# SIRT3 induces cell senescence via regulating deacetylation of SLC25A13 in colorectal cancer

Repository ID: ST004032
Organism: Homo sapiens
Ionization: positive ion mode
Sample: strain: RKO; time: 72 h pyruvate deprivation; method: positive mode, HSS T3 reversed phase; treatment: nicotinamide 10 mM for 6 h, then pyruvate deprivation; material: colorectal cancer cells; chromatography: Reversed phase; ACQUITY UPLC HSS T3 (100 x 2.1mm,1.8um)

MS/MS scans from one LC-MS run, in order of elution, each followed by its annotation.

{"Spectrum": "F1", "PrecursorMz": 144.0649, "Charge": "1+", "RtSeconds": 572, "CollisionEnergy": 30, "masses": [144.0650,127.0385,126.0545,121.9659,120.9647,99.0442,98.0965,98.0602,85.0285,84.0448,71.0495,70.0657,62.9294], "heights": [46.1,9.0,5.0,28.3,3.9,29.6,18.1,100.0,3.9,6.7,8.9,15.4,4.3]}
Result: Ion formula C6H10NO3+; adduct and structure open. Estimated probability 1.00.
Assigned peaks: m/z 70.0657 C4H8N+ loss of C2H2O3; m/z 71.0495 C4H7O+ loss of C2H3NO2; m/z 84.0448 C4H6NO+ loss of C2H4O2; m/z 98.0602 C5H8NO+ loss of CH2O2; m/z 99.0442 C5H7O2+ loss of CH3NO; m/z 126.0545 C6H8NO2+ loss of H2O; m/z 127.0385 C6H7O3+ loss of NH3; m/z 144.0650 C6H10NO3+ (precursor)

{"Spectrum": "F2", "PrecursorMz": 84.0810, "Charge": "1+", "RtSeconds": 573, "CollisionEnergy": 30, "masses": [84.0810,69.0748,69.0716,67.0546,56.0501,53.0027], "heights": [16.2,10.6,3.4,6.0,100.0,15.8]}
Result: Ion formula C5H10N+; adduct and structure open. Estimated probability 0.91.
Possible structures for C5H9N [M+H]+ (probability): Pentanenitrile, CCCCC#N: 31%; 2-methyl-3-methylideneazetidine, C=C1CNC1C: 4%; not listed: 65%
Assigned peaks: m/z 56.0501 C3H6N+ loss of C2H4; m/z 67.0546 C5H7+ loss of NH3; m/z 84.0810 C5H10N+ (precursor)

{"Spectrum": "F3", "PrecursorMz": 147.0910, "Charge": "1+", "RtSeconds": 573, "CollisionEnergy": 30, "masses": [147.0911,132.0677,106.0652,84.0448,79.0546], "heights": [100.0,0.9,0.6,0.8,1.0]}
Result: Ion formula C9H11N2+; adduct and structure open. Estimated probability 1.00.
Assigned peaks: m/z 79.0546 C6H7+ loss of C3H4N2; m/z 106.0652 C7H8N+ loss of C2H3N; m/z 132.0677 C8H8N2+•; m/z 147.0911 C9H11N2+ (precursor)
